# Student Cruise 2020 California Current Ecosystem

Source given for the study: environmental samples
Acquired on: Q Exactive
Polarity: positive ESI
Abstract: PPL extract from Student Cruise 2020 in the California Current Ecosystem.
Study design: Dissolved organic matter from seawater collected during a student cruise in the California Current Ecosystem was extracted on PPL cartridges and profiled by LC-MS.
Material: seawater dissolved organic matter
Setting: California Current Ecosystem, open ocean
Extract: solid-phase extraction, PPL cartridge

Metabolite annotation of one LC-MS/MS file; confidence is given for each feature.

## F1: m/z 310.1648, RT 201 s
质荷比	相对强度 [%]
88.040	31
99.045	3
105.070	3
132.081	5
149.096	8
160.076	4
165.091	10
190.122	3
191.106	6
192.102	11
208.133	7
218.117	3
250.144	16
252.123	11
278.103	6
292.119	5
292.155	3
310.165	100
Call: Ion formula C16H24NO5+; adduct and structure open. Confidence 1.00.
Annotated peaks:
  m/z 88.040 C3H6NO2+
  m/z 99.045 C5H7O2+
  m/z 105.070 C8H9+
  m/z 132.081 C9H10N+ (loss of C7H14O5)
  m/z 149.096 C10H13O+ (loss of C6H11NO4)
  m/z 160.076 C10H10NO+ (loss of C6H14O4)
  m/z 165.091 C10H13O2+ (loss of C6H11NO3)
  m/z 190.122 C12H16NO+ (loss of C4H8O4)
  m/z 191.106 C12H15O2+ (loss of C4H9NO3)
  m/z 192.102 C11H14NO2+ (loss of C5H10O3)
  m/z 208.133 C12H18NO2+ (loss of C4H6O3)
  m/z 218.117 C13H16NO2+ (loss of C3H8O3)
  m/z 250.144 C14H20NO3+ (loss of C2H4O2)
  m/z 252.123 C13H18NO4+ (loss of C3H6O)
  m/z 292.155 C16H22NO4+ (loss of H2O)
  m/z 310.165 precursor

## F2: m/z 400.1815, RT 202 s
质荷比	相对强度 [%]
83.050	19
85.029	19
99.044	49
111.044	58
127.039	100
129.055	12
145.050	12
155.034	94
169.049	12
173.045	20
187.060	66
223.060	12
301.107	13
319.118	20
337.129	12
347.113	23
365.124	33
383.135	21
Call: Ion C15H30NO11+, likely [M+NH4]+ of C15H26O11; structure open. Likely class: Organooxygen compounds. Confidence 0.95.
Annotated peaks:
  m/z 83.050 C5H7O+
  m/z 85.029 C4H5O2+
  m/z 99.044 C5H7O2+
  m/z 111.044 C6H7O2+
  m/z 127.039 C6H7O3+
  m/z 129.055 C6H9O3+
  m/z 145.050 C6H9O4+
  m/z 155.034 C7H7O4+
  m/z 169.049 C8H9O4+
  m/z 173.045 C7H9O5+
  m/z 187.060 C8H11O5+

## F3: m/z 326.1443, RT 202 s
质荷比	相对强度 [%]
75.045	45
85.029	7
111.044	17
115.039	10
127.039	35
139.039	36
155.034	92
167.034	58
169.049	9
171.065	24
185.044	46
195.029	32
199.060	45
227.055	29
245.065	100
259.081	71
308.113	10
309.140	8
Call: Ion C12H24NO9+, likely [M+NH4]+ of C12H20O9; structure open. Confidence 0.97.
Annotated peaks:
  m/z 75.045 C3H7O2+
  m/z 85.029 C4H5O2+
  m/z 111.044 C6H7O2+
  m/z 115.039 C5H7O3+
  m/z 127.039 C6H7O3+ (loss of C6H17NO6)
  m/z 139.039 C7H7O3+ (loss of C5H17NO6)
  m/z 155.034 C7H7O4+ (loss of C5H17NO5)
  m/z 167.034 C8H7O4+ (loss of C4H17NO5)
  m/z 169.049 C8H9O4+ (loss of C4H15NO5)
  m/z 171.065 C8H11O4+ (loss of C4H13NO5)
  m/z 195.029 C9H7O5+ (loss of C3H17NO4)
  m/z 199.060 C9H11O5+ (loss of C3H13NO4)
  m/z 227.055 C10H11O6+ (loss of C2H13NO3)
  m/z 245.065 C10H13O7+ (loss of C2H11NO2)
  m/z 259.081 C11H15O7+ (loss of CH9NO2)

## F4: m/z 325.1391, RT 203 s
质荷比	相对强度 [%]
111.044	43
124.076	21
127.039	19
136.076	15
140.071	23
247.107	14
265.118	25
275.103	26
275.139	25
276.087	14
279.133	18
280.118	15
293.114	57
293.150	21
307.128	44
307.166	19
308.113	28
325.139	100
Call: Ion formula C15H21N2O6+; adduct and structure open. Confidence 0.99.
Annotated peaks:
  m/z 111.044 C6H7O2+
  m/z 124.076 C7H10NO+
  m/z 127.039 C6H7O3+ (loss of C9H14N2O3)
  m/z 136.076 C8H10NO+ (loss of C7H11NO5)
  m/z 140.071 C7H10NO2+ (loss of C8H11NO4)
  m/z 247.107 C13H15N2O3+ (loss of C2H6O3)
  m/z 265.118 C13H17N2O4+ (loss of C2H4O2)
  m/z 275.103 C14H15N2O4+ (loss of CH6O2)
  m/z 276.087 C14H14NO5+ (loss of CH7NO)
  m/z 280.118 C14H18NO5+ (loss of CH3NO)
  m/z 293.114 C14H17N2O5+ (loss of CH4O)
  m/z 308.113 C15H18NO6+ (loss of NH3)
  m/z 325.139 precursor

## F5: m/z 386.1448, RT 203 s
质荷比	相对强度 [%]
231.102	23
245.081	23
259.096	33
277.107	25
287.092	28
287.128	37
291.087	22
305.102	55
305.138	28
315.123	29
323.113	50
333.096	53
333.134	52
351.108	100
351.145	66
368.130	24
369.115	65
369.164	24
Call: Ion C17H24NO9+, likely [M+NH4]+ of C17H20O9; structure open. Confidence 0.94.
Annotated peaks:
  m/z 231.102 C14H15O3+ (loss of C3H9NO6)
  m/z 245.081 C14H13O4+ (loss of C3H11NO5)
  m/z 277.107 C15H17O5+ (loss of C2H7NO4)
  m/z 287.092 C16H15O5+ (loss of CH9NO4)
  m/z 291.087 C15H15O6+ (loss of C2H9NO3)
  m/z 305.102 C16H17O6+ (loss of CH7NO3)
  m/z 323.113 C16H19O7+ (loss of CH5NO2)
  m/z 351.108 C17H19O8+ (loss of H2O + NH3)

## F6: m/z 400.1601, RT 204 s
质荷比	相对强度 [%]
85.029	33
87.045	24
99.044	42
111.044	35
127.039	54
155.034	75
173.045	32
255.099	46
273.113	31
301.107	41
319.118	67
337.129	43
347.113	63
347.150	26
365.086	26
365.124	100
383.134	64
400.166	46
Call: Ion C18H26NO9+, likely [M+NH4]+ of C18H22O9; structure open. Confidence 0.99.
Annotated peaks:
  m/z 85.029 C4H5O2+
  m/z 87.045 C4H7O2+
  m/z 99.044 C5H7O2+
  m/z 111.044 C6H7O2+
  m/z 127.039 C6H7O3+
  m/z 155.034 C7H7O4+
  m/z 173.045 C7H9O5+
  m/z 273.113 C16H17O4+ (loss of C2H9NO5)
  m/z 301.107 C17H17O5+ (loss of CH9NO4)
  m/z 319.118 C17H19O6+ (loss of CH7NO3)
  m/z 337.129 C17H21O7+ (loss of CH5NO2)
  m/z 347.113 C18H19O7+ (loss of 2 H2O + NH3)
  m/z 365.124 C18H21O8+ (loss of H2O + NH3)
  m/z 383.134 C18H23O9+ (loss of NH3)
  m/z 400.166 precursor

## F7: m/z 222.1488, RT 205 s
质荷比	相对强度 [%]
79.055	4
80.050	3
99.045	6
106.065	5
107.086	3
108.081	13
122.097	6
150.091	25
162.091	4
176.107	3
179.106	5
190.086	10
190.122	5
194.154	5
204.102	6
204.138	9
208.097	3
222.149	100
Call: Ion formula C13H20NO2+; adduct and structure open. Confidence 1.00.
Annotated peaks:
  m/z 79.055 C6H7+ (loss of C7H13NO2)
  m/z 80.050 C5H6N+ (loss of C8H14O2)
  m/z 99.045 C5H7O2+ (loss of C8H13N)
  m/z 106.065 C7H8N+ (loss of C6H12O2)
  m/z 107.086 C8H11+ (loss of C5H9NO2)
  m/z 108.081 C7H10N+ (loss of C6H10O2)
  m/z 122.097 C8H12N+ (loss of C5H8O2)
  m/z 150.091 C9H12NO+ (loss of C4H8O)
  m/z 162.091 C10H12NO+ (loss of C3H8O)
  m/z 176.107 C11H14NO+ (loss of C2H6O)
  m/z 179.106 C11H15O2+ (loss of C2H5N)
  m/z 190.122 C12H16NO+ (loss of CH4O)
  m/z 194.154 C12H20NO+ (loss of CO)
  m/z 204.138 C13H18NO+ (loss of H2O)
  m/z 222.149 precursor

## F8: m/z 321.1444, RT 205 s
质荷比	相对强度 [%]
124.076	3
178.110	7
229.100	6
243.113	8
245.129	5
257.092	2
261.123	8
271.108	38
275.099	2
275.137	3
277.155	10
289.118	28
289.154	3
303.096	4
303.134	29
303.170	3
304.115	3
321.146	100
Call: Ion formula C16H21N2O5+; adduct and structure open. Confidence 1.00.
Annotated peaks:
  m/z 124.076 C7H10NO+ (loss of C9H11NO4)
  m/z 178.110 C10H14N2O+•
  m/z 243.113 C14H15N2O2+ (loss of C2H6O3)
  m/z 245.129 C14H17N2O2+ (loss of C2H4O3)
  m/z 257.092 C14H13N2O3+ (loss of C2H8O2)
  m/z 261.123 C14H17N2O3+ (loss of C2H4O2)
  m/z 271.108 C15H15N2O3+ (loss of CH6O2)
  m/z 277.155 C15H21N2O3+ (loss of CO2)
  m/z 289.118 C15H17N2O4+ (loss of CH4O)
  m/z 321.146 precursor

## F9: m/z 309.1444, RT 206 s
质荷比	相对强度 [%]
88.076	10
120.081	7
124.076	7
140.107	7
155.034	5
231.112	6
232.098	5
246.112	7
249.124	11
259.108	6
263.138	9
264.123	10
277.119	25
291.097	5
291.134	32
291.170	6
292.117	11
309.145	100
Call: Ion formula C15H21N2O5+; adduct and structure open. Confidence 0.99.
Annotated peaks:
  m/z 88.076 C4H10NO+
  m/z 120.081 C8H10N+ (loss of C7H11NO5)
  m/z 124.076 C7H10NO+ (loss of C8H11NO4)
  m/z 140.107 C8H14NO+ (loss of C7H7NO4)
  m/z 155.034 C7H7O4+ (loss of C8H14N2O)
  m/z 232.098 C13H14NO3+ (loss of C2H7NO2)
  m/z 246.112 C14H16NO3+ (loss of CH5NO2)
  m/z 249.124 C13H17N2O3+ (loss of C2H4O2)
  m/z 259.108 C14H15N2O3+ (loss of CH6O2)
  m/z 264.123 C14H18NO4+ (loss of CH3NO)
  m/z 277.119 C14H17N2O4+ (loss of CH4O)
  m/z 291.134 C15H19N2O4+ (loss of H2O)
  m/z 309.145 precursor

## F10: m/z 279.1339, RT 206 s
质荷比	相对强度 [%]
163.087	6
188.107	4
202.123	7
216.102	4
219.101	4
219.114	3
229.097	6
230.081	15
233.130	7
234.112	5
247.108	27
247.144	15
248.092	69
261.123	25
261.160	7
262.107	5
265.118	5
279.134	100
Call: Ion formula C14H19N2O4+; adduct and structure open. Confidence 0.91.
Annotated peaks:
  m/z 163.087 C9H11N2O+ (loss of C5H8O3)
  m/z 188.107 C12H14NO+ (loss of C2H5NO3)
  m/z 202.123 C13H16NO+ (loss of CH3NO3)
  m/z 216.102 C13H14NO2+ (loss of CH5NO2)
  m/z 219.114 C12H15N2O2+ (loss of C2H4O2)
  m/z 229.097 C13H13N2O2+ (loss of CH6O2)
  m/z 230.081 C13H12NO3+ (loss of CH7NO)
  m/z 233.130 C13H17N2O2+ (loss of CH2O2)
  m/z 247.108 C13H15N2O3+ (loss of CH4O)
  m/z 248.092 C13H14NO4+ (loss of CH5N)
  m/z 261.123 C14H17N2O3+ (loss of H2O)
  m/z 279.134 precursor

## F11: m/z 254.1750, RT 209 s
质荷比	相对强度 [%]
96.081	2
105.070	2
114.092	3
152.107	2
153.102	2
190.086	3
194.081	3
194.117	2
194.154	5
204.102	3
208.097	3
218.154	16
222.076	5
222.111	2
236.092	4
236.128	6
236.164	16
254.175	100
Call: Ion formula C14H24NO3+; adduct and structure open. Confidence 0.99.
Annotated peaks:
  m/z 96.081 C6H10N+ (loss of C8H14O3)
  m/z 105.070 C8H9+ (loss of C6H15NO3)
  m/z 114.092 C6H12NO+ (loss of C8H12O2)
  m/z 152.107 C9H14NO+ (loss of C5H10O2)
  m/z 194.154 C12H20NO+ (loss of C2H4O2)
  m/z 218.154 C14H20NO+ (loss of 2 H2O)
  m/z 236.164 C14H22NO2+ (loss of H2O)
  m/z 254.175 precursor

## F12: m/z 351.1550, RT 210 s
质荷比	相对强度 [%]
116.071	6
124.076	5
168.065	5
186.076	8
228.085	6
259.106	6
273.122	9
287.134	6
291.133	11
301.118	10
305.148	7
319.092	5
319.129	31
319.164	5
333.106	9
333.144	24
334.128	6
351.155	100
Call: Ion formula C17H23N2O6+; adduct and structure open. Confidence 0.97.
Annotated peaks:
  m/z 116.071 C5H10NO2+
  m/z 124.076 C7H10NO+
  m/z 168.065 C8H10NO3+ (loss of C9H13NO3)
  m/z 186.076 C8H12NO4+ (loss of C9H11NO2)
  m/z 259.106 C11H17NO6+•
  m/z 273.122 C12H19NO6+•
  m/z 301.118 C16H17N2O4+ (loss of CH6O2)
  m/z 319.129 C16H19N2O5+ (loss of CH4O)
  m/z 351.155 precursor

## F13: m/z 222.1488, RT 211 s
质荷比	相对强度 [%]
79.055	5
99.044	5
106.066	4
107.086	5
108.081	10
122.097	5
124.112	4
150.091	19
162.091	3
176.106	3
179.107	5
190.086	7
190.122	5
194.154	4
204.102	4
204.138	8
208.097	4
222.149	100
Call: Ion formula C13H20NO2+; adduct and structure open. Confidence 1.00.
Annotated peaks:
  m/z 79.055 C6H7+ (loss of C7H13NO2)
  m/z 99.044 C5H7O2+ (loss of C8H13N)
  m/z 106.066 C7H8N+ (loss of C6H12O2)
  m/z 107.086 C8H11+ (loss of C5H9NO2)
  m/z 108.081 C7H10N+ (loss of C6H10O2)
  m/z 122.097 C8H12N+ (loss of C5H8O2)
  m/z 124.112 C8H14N+ (loss of C5H6O2)
  m/z 150.091 C9H12NO+ (loss of C4H8O)
  m/z 162.091 C10H12NO+ (loss of C3H8O)
  m/z 179.107 C11H15O2+ (loss of C2H5N)
  m/z 190.122 C12H16NO+ (loss of CH4O)
  m/z 194.154 C12H20NO+ (loss of CO)
  m/z 204.138 C13H18NO+ (loss of H2O)
  m/z 222.149 precursor

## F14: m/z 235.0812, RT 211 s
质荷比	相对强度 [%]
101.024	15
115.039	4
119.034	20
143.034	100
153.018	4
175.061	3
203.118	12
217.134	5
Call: Ion C9H15O7+, likely [M+H]+ of C9H14O7; structure open. Likely class: Carboxylic acids and derivatives. Confidence 0.99.
Annotated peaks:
  m/z 101.024 C4H5O3+ (loss of C5H10O4)
  m/z 115.039 C5H7O3+ (loss of C4H8O4)
  m/z 119.034 C4H7O4+ (loss of C5H8O3)
  m/z 143.034 C6H7O4+ (loss of C3H8O3)
Structure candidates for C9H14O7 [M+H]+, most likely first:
  Trimethyl citrate, COC(=O)CC(O)(CC(=O)OC)C(=O)OC: 0.30
  3-ethoxycarbonyl-3-hydroxy-5-methoxy-5-oxopentanoic acid, CCOC(=O)C(O)(CC(=O)O)CC(=O)OC: 0.05
  not listed: 0.65

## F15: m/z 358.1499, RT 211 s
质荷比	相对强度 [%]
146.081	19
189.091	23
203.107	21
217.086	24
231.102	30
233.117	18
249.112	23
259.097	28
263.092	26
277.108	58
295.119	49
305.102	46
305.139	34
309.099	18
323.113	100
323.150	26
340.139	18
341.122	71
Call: Ion C16H24NO8+, likely [M+NH4]+ of C16H20O8; structure open. Confidence 0.95.
Annotated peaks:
  m/z 189.091 C12H13O2+ (loss of C4H11NO6)
  m/z 203.107 C13H15O2+ (loss of C3H9NO6)
  m/z 217.086 C13H13O3+ (loss of C3H11NO5)
  m/z 231.102 C14H15O3+ (loss of C2H9NO5)
  m/z 249.112 C14H17O4+ (loss of C2H7NO4)
  m/z 259.097 C15H15O4+ (loss of CH9NO4)
  m/z 263.092 C14H15O5+ (loss of C2H9NO3)
  m/z 277.108 C15H17O5+ (loss of CH7NO3)
  m/z 295.119 C15H19O6+ (loss of CH5NO2)
  m/z 305.102 C16H17O6+ (loss of 2 H2O + NH3)
  m/z 323.113 C16H19O7+ (loss of H2O + NH3)

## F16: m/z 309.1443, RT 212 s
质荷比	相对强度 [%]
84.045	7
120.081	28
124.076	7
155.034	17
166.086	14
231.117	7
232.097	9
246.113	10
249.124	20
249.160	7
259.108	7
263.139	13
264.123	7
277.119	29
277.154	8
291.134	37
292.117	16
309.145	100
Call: Ion formula C15H21N2O5+; adduct and structure open. Confidence 0.99.
Annotated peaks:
  m/z 84.045 C4H6NO+
  m/z 120.081 C8H10N+ (loss of C7H11NO5)
  m/z 124.076 C7H10NO+ (loss of C8H11NO4)
  m/z 155.034 C7H7O4+ (loss of C8H14N2O)
  m/z 166.086 C9H12NO2+ (loss of C6H9NO3)
  m/z 232.097 C13H14NO3+ (loss of C2H7NO2)
  m/z 246.113 C14H16NO3+ (loss of CH5NO2)
  m/z 249.124 C13H17N2O3+ (loss of C2H4O2)
  m/z 259.108 C14H15N2O3+ (loss of CH6O2)
  m/z 263.139 C14H19N2O3+ (loss of CH2O2)
  m/z 264.123 C14H18NO4+ (loss of CH3NO)
  m/z 277.119 C14H17N2O4+ (loss of CH4O)
  m/z 291.134 C15H19N2O4+ (loss of H2O)
  m/z 309.145 precursor

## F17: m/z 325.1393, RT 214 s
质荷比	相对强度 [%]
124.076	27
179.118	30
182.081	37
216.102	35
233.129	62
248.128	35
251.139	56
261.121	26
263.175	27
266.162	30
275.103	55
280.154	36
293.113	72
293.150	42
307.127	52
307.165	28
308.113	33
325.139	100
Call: Ion formula C15H21N2O6+; adduct and structure open. Confidence 0.97.
Annotated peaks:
  m/z 124.076 C7H10NO+
  m/z 179.118 C10H15N2O+ (loss of C5H6O5)
  m/z 182.081 C9H12NO3+ (loss of C6H9NO3)
  m/z 216.102 C13H14NO2+ (loss of C2H7NO4)
  m/z 233.129 C13H17N2O2+ (loss of C2H4O4)
  m/z 248.128 C14H18NO3+ (loss of CH3NO3)
  m/z 251.139 C13H19N2O3+ (loss of C2H2O3)
  m/z 275.103 C14H15N2O4+ (loss of CH6O2)
  m/z 293.113 C14H17N2O5+ (loss of CH4O)
  m/z 308.113 C15H18NO6+ (loss of NH3)
  m/z 325.139 precursor

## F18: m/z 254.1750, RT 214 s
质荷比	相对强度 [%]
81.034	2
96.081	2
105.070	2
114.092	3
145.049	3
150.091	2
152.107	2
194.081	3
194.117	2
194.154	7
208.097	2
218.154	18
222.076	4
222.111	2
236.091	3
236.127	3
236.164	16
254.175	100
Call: Ion formula C14H24NO3+; adduct and structure open. Confidence 0.99.
Annotated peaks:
  m/z 81.034 C5H5O+ (loss of C9H19NO2)
  m/z 96.081 C6H10N+ (loss of C8H14O3)
  m/z 105.070 C8H9+ (loss of C6H15NO3)
  m/z 114.092 C6H12NO+ (loss of C8H12O2)
  m/z 150.091 C9H12NO+ (loss of C5H12O2)
  m/z 152.107 C9H14NO+ (loss of C5H10O2)
  m/z 194.117 C11H16NO2+ (loss of C3H8O)
  m/z 194.154 C12H20NO+ (loss of C2H4O2)
  m/z 218.154 C14H20NO+ (loss of 2 H2O)
  m/z 236.164 C14H22NO2+ (loss of H2O)
  m/z 254.175 precursor

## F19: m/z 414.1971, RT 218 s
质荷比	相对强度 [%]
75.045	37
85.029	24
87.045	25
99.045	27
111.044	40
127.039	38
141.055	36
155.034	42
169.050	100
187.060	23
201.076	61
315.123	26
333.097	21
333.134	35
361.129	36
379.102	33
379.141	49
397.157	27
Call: Ion C16H32NO11+, likely [M+NH4]+ of C16H28O11; structure open. Likely class: Organooxygen compounds. Confidence 0.92.
Annotated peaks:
  m/z 75.045 C3H7O2+
  m/z 85.029 C4H5O2+
  m/z 87.045 C4H7O2+
  m/z 99.045 C5H7O2+
  m/z 111.044 C6H7O2+
  m/z 127.039 C6H7O3+
  m/z 141.055 C7H9O3+
  m/z 155.034 C7H7O4+
  m/z 169.050 C8H9O4+
  m/z 187.060 C8H11O5+
  m/z 201.076 C9H13O5+

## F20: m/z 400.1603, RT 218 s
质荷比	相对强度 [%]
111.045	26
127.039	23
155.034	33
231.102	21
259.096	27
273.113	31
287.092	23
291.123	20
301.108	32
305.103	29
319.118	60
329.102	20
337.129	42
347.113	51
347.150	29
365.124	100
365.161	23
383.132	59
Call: Ion C18H26NO9+, likely [M+NH4]+ of C18H22O9; structure open. Confidence 0.96.
Annotated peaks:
  m/z 111.045 C6H7O2+
  m/z 127.039 C6H7O3+
  m/z 155.034 C7H7O4+
  m/z 231.102 C14H15O3+ (loss of C4H11NO6)
  m/z 259.096 C15H15O4+ (loss of C3H11NO5)
  m/z 273.113 C16H17O4+ (loss of C2H9NO5)
  m/z 287.092 C16H15O5+ (loss of C2H11NO4)
  m/z 291.123 C16H19O5+ (loss of C2H7NO4)
  m/z 301.108 C17H17O5+ (loss of CH9NO4)
  m/z 305.103 C16H17O6+ (loss of C2H9NO3)
  m/z 319.118 C17H19O6+ (loss of CH7NO3)
  m/z 329.102 C18H17O6+ (loss of H9NO3)
  m/z 337.129 C17H21O7+ (loss of CH5NO2)
  m/z 347.113 C18H19O7+ (loss of 2 H2O + NH3)
  m/z 365.124 C18H21O8+ (loss of H2O + NH3)

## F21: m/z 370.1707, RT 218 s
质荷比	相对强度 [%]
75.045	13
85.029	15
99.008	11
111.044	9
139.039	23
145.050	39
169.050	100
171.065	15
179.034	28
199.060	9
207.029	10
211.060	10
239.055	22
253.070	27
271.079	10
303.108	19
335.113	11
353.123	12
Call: Ion C14H28NO10+, likely [M+NH4]+ of C14H24O10; structure open. Confidence 0.90.
Annotated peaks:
  m/z 75.045 C3H7O2+
  m/z 85.029 C4H5O2+
  m/z 99.008 C4H3O3+
  m/z 111.044 C6H7O2+
  m/z 139.039 C7H7O3+
  m/z 145.050 C6H9O4+
  m/z 169.050 C8H9O4+
  m/z 171.065 C8H11O4+ (loss of C6H17NO6)
  m/z 179.034 C9H7O4+ (loss of C5H21NO6)
  m/z 199.060 C9H11O5+ (loss of C5H17NO5)
  m/z 239.055 C11H11O6+ (loss of C3H17NO4)
  m/z 303.108 C13H19O8+ (loss of CH9NO2)

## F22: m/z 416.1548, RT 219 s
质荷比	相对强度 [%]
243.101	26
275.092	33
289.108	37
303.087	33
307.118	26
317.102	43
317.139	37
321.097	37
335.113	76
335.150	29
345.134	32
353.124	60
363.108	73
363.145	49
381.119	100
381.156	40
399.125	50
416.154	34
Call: Ion C18H26NO10+, likely [M+NH4]+ of C18H22O10; structure open. Confidence 0.98.
Annotated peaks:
  m/z 275.092 C15H15O5+ (loss of C3H11NO5)
  m/z 289.108 C16H17O5+ (loss of C2H9NO5)
  m/z 303.087 C16H15O6+ (loss of C2H11NO4)
  m/z 307.118 C16H19O6+ (loss of C2H7NO4)
  m/z 317.102 C17H17O6+ (loss of CH9NO4)
  m/z 321.097 C16H17O7+ (loss of C2H9NO3)
  m/z 335.113 C17H19O7+ (loss of CH7NO3)
  m/z 353.124 C17H21O8+ (loss of CH5NO2)
  m/z 363.108 C18H19O8+ (loss of 2 H2O + NH3)
  m/z 381.119 C18H21O9+ (loss of H2O + NH3)
  m/z 416.154 precursor

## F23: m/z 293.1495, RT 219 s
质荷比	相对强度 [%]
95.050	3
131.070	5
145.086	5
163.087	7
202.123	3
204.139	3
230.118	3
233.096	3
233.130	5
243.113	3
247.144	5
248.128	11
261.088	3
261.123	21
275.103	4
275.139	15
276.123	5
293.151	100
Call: Ion formula C15H21N2O4+; adduct and structure open. Confidence 0.99.
Annotated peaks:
  m/z 95.050 C6H7O+ (loss of C9H14N2O3)
  m/z 131.070 C6H11O3+ (loss of C9H10N2O)
  m/z 145.086 C7H13O3+ (loss of C8H8N2O)
  m/z 163.087 C9H11N2O+ (loss of C6H10O3)
  m/z 202.123 C13H16NO+ (loss of C2H5NO3)
  m/z 204.139 C13H18NO+ (loss of C2H3NO3)
  m/z 230.118 C14H16NO2+ (loss of CH5NO2)
  m/z 233.130 C13H17N2O2+ (loss of C2H4O2)
  m/z 243.113 C14H15N2O2+ (loss of CH6O2)
  m/z 247.144 C14H19N2O2+ (loss of CH2O2)
  m/z 248.128 C14H18NO3+ (loss of CH3NO)
  m/z 261.123 C14H17N2O3+ (loss of CH4O)
  m/z 275.139 C15H19N2O3+ (loss of H2O)
  m/z 276.123 C15H18NO4+ (loss of NH3)
  m/z 293.151 precursor

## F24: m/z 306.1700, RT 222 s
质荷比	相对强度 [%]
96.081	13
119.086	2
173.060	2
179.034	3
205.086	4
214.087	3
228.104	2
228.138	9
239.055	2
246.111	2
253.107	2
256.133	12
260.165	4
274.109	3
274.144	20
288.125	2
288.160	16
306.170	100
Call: Ion C17H24NO4+, likely [M+H]+ of C17H23NO4; structure open. Confidence 0.88.
Annotated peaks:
  m/z 96.081 C6H10N+
  m/z 119.086 C9H11+ (loss of C8H13NO4)
  m/z 173.060 C11H9O2+ (loss of C6H15NO2)
  m/z 179.034 C9H7O4+ (loss of C8H17N)
  m/z 205.086 C12H13O3+ (loss of C5H11NO)
  m/z 228.138 C15H18NO+ (loss of C2H6O3)
  m/z 256.133 C16H18NO2+ (loss of CH6O2)
  m/z 260.165 C16H22NO2+ (loss of CH2O2)
  m/z 274.144 C16H20NO3+ (loss of CH4O)
  m/z 288.160 C17H22NO3+ (loss of H2O)
  m/z 306.170 precursor

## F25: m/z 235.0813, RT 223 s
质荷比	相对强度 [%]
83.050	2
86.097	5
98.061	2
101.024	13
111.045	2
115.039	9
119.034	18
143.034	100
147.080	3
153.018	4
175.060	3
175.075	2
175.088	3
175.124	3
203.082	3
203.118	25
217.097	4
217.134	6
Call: Ion C9H15O7+, likely [M+H]+ of C9H14O7; structure open. Likely class: Carboxylic acids and derivatives. Confidence 0.95.
Annotated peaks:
  m/z 101.024 C4H5O3+ (loss of C5H10O4)
  m/z 115.039 C5H7O3+ (loss of C4H8O4)
  m/z 119.034 C4H7O4+ (loss of C5H8O3)
  m/z 143.034 C6H7O4+ (loss of C3H8O3)
  m/z 153.018 C7H5O4+ (loss of C2H10O3)
Structure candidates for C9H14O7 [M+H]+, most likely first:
  Trimethyl citrate, COC(=O)CC(O)(CC(=O)OC)C(=O)OC: 0.30
  3-ethoxycarbonyl-3-hydroxy-5-methoxy-5-oxopentanoic acid, CCOC(=O)C(O)(CC(=O)O)CC(=O)OC: 0.05
  not listed: 0.65

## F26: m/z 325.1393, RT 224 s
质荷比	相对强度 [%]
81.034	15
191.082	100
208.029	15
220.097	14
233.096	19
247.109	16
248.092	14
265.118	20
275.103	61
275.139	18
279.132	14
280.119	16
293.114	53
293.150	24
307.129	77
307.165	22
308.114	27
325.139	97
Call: Ion formula C15H21N2O6+; adduct and structure open. Confidence 1.00.
Annotated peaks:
  m/z 81.034 C5H5O+
  m/z 191.082 C10H11N2O2+ (loss of C5H10O4)
  m/z 220.097 C12H14NO3+ (loss of C3H7NO3)
  m/z 247.109 C13H15N2O3+ (loss of C2H6O3)
  m/z 248.092 C13H14NO4+ (loss of C2H7NO2)
  m/z 275.103 C14H15N2O4+ (loss of CH6O2)
  m/z 280.119 C14H18NO5+ (loss of CH3NO)
  m/z 293.114 C14H17N2O5+ (loss of CH4O)
  m/z 308.114 C15H18NO6+ (loss of NH3)
  m/z 325.139 precursor

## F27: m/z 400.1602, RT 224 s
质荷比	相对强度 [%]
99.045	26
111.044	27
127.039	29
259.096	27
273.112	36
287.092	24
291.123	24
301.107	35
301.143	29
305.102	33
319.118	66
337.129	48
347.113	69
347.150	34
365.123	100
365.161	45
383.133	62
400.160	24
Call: Ion C18H26NO9+, likely [M+NH4]+ of C18H22O9; structure open. Confidence 0.96.
Annotated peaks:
  m/z 99.045 C5H7O2+
  m/z 111.044 C6H7O2+
  m/z 127.039 C6H7O3+
  m/z 273.112 C16H17O4+ (loss of C2H9NO5)
  m/z 287.092 C16H15O5+ (loss of C2H11NO4)
  m/z 291.123 C16H19O5+ (loss of C2H7NO4)
  m/z 301.107 C17H17O5+ (loss of CH9NO4)
  m/z 305.102 C16H17O6+ (loss of C2H9NO3)
  m/z 319.118 C17H19O6+ (loss of CH7NO3)
  m/z 337.129 C17H21O7+ (loss of CH5NO2)
  m/z 347.113 C18H19O7+ (loss of 2 H2O + NH3)
  m/z 365.123 C18H21O8+ (loss of H2O + NH3)
  m/z 400.160 precursor

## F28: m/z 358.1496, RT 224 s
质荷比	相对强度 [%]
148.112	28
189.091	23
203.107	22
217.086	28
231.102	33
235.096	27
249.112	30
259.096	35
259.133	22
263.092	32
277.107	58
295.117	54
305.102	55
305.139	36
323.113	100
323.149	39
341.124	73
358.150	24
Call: Ion formula C16H24NO8+; adduct and structure open. Confidence 1.00.
Annotated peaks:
  m/z 189.091 C12H13O2+ (loss of C4H11NO6)
  m/z 203.107 C13H15O2+ (loss of C3H9NO6)
  m/z 217.086 C13H13O3+ (loss of C3H11NO5)
  m/z 231.102 C14H15O3+ (loss of C2H9NO5)
  m/z 249.112 C14H17O4+ (loss of C2H7NO4)
  m/z 259.096 C15H15O4+ (loss of CH9NO4)
  m/z 263.092 C14H15O5+ (loss of C2H9NO3)
  m/z 277.107 C15H17O5+ (loss of CH7NO3)
  m/z 305.102 C16H17O6+ (loss of 2 H2O + NH3)
  m/z 323.113 C16H19O7+ (loss of H2O + NH3)
  m/z 341.124 C16H21O8+ (loss of NH3)
  m/z 358.150 precursor

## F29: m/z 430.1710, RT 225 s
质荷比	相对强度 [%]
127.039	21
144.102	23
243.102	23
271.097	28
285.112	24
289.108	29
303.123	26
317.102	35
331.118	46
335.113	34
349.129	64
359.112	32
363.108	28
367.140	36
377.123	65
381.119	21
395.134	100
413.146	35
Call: Ion formula C19H28NO10+; adduct and structure open. Confidence 1.00.
Annotated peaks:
  m/z 127.039 C6H7O3+
  m/z 271.097 C16H15O4+ (loss of C3H13NO6)
  m/z 285.112 C17H17O4+ (loss of C2H11NO6)
  m/z 289.108 C16H17O5+ (loss of C3H11NO5)
  m/z 303.123 C17H19O5+ (loss of C2H9NO5)
  m/z 317.102 C17H17O6+ (loss of C2H11NO4)
  m/z 331.118 C18H19O6+ (loss of CH9NO4)
  m/z 335.113 C17H19O7+ (loss of C2H9NO3)
  m/z 349.129 C18H21O7+ (loss of CH7NO3)
  m/z 363.108 C18H19O8+ (loss of CH9NO2)
  m/z 367.140 C18H23O8+ (loss of CH5NO2)
  m/z 377.123 C19H21O8+ (loss of 2 H2O + NH3)
  m/z 381.119 C18H21O9+ (loss of CH7NO)
  m/z 395.134 C19H23O9+ (loss of H2O + NH3)
  m/z 413.146 C19H25O10+ (loss of NH3)
